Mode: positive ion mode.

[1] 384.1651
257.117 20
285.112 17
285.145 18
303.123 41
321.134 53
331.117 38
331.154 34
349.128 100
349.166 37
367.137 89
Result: Likely formula C18H22O8 ([M+NH4]+, ion C18H26NO8+). Retention 277 s.
Peaks: 257.117 C16H17O3+; 285.112 C17H17O4+ loss of CH9NO4; 303.123 C17H19O5+ loss of CH7NO3; 321.134 C17H21O6+ loss of CH5NO2; 331.117 C18H19O6+ loss of 2 H2O + NH3; 349.128 C18H21O7+ loss of H2O + NH3

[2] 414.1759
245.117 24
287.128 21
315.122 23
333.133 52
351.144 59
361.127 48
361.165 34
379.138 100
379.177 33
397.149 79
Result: Likely formula C19H24O9 ([M+NH4]+, ion C19H28NO9+). Retention 282 s.
Peaks: 245.117 C15H17O3+; 287.128 C17H19O4+; 315.122 C18H19O5+ loss of CH9NO4; 333.133 C18H21O6+ loss of CH7NO3; 351.144 C18H23O7+ loss of CH5NO2; 379.138 C19H23O8+ loss of H2O + NH3; 397.149 C19H25O9+ loss of NH3

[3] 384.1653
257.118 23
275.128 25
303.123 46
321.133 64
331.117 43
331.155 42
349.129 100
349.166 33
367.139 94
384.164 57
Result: Ion formula C18H26NO8+; adduct and structure open. Retention 271 s.
Peaks: 257.118 C16H17O3+; 275.128 C16H19O4+; 303.123 C17H19O5+ loss of CH7NO3; 321.133 C17H21O6+ loss of CH5NO2; 331.117 C18H19O6+ loss of 2 H2O + NH3; 349.129 C18H21O7+ loss of H2O + NH3; 367.139 C18H23O8+ loss of NH3; 384.164 C18H26NO8+ (precursor)

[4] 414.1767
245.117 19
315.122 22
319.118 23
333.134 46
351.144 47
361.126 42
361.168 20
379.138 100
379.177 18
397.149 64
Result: Likely formula C19H24O9 ([M+NH4]+, ion C19H28NO9+). Retention 276 s.
Peaks: 245.117 C15H17O3+; 315.122 C18H19O5+ loss of CH9NO4; 319.118 C17H19O6+ loss of C2H9NO3; 333.134 C18H21O6+ loss of CH7NO3; 351.144 C18H23O7+ loss of CH5NO2; 379.138 C19H23O8+ loss of H2O + NH3; 397.149 C19H25O9+ loss of NH3

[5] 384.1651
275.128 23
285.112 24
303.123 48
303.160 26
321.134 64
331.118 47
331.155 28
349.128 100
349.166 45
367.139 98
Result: Ion formula C18H26NO8+; adduct and structure open. Retention 283 s.
Peaks: 275.128 C16H19O4+; 285.112 C17H17O4+ loss of CH9NO4; 303.123 C17H19O5+ loss of CH7NO3; 321.134 C17H21O6+ loss of CH5NO2; 331.118 C18H19O6+ loss of 2 H2O + NH3; 349.128 C18H21O7+ loss of H2O + NH3; 367.139 C18H23O8+ loss of NH3

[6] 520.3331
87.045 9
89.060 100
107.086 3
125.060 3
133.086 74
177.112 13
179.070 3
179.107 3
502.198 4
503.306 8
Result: [M+NH4]+ of C22H46O12. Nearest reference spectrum undecaethylene glycol, OCCOCCOCCOCCOCCOCCOCCOCCOCCOCCOCCO; the fit is partial, so an isomer is as likely. Retention 279 s.
Peaks: 87.045 C4H7O2+; 89.060 C4H9O2+; 177.112 C8H17O4+; 503.306 C22H47O12+ loss of NH3

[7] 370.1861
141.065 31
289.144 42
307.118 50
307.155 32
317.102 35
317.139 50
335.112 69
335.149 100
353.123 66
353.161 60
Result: Ion formula C18H28NO7+; adduct and structure open. Retention 279 s.
Peaks: 289.144 C17H21O4+ loss of CH7NO3; 307.118 C16H19O6+ loss of C2H9NO; 307.155 C17H23O5+ loss of CH5NO2; 317.139 C18H21O5+ loss of 2 H2O + NH3; 335.149 C18H23O6+ loss of H2O + NH3; 353.161 C18H25O7+ loss of NH3

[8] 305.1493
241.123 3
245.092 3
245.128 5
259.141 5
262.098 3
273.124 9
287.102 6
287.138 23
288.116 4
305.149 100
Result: Tentative composition C16H21N2O4+. Retention 276 s.
Peaks: 245.092 C13H13N2O3+ loss of C3H8O; 245.128 C14H17N2O2+ loss of C2H4O2; 273.124 C15H17N2O3+ loss of CH4O; 287.138 C16H19N2O3+ loss of H2O; 305.149 C16H21N2O4+ (precursor)

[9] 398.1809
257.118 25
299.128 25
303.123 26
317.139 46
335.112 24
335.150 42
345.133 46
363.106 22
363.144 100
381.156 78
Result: Likely formula C19H24O8 ([M+NH4]+, ion C19H28NO8+). Retention 284 s.
Peaks: 257.118 C16H17O3+; 299.128 C18H19O4+ loss of CH9NO4; 303.123 C17H19O5+ loss of C2H9NO3; 317.139 C18H21O5+ loss of CH7NO3; 335.112 C17H19O7+ loss of C2H9NO; 335.150 C18H23O6+ loss of CH5NO2; 345.133 C19H21O6+ loss of 2 H2O + NH3; 363.144 C19H23O7+ loss of H2O + NH3

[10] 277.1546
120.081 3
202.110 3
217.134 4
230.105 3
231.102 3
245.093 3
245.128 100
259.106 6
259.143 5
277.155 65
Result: Tentative composition C15H21N2O3+. Retention 275 s.
Peaks: 245.128 C14H17N2O2+ loss of CH4O; 277.155 C15H21N2O3+ (precursor)
Possible structures for C15H20N2O3 [M+H]+ (probability): COC12ONC(c3ccccc3O)C1N1CCC2CC1 17%; something else 83%

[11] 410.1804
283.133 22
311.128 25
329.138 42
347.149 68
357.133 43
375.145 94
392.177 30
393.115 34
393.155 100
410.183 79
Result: Likely formula C20H24O8 ([M+NH4]+, ion C20H28NO8+). Retention 284 s.
Peaks: 283.133 C18H19O3+; 311.128 C19H19O4+ loss of CH9NO4; 329.138 C19H21O5+ loss of CH7NO3; 347.149 C19H23O6+ loss of CH5NO2; 357.133 C20H21O6+ loss of 2 H2O + NH3; 375.145 C20H23O7+ loss of H2O + NH3; 393.155 C20H25O8+ loss of NH3; 410.183 C20H28NO8+ (precursor)

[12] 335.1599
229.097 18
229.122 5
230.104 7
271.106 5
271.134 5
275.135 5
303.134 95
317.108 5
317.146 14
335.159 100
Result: Tentative composition C17H23N2O5+. Retention 273 s.
Peaks: 229.097 C13H13N2O2+; 229.122 C15H17O2+; 303.134 C16H19N2O4+ loss of CH4O; 335.159 C17H23N2O5+ (precursor)

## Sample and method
Source given for the study: environmental samples
MS platform: Q Exactive
Study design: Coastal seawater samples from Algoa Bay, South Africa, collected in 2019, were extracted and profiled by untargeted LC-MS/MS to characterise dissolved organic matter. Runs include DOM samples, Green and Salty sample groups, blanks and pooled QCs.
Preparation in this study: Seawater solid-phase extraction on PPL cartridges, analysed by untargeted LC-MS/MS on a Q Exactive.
Sample: extract: PPL solid-phase extraction; material: coastal sea water DOM
Title: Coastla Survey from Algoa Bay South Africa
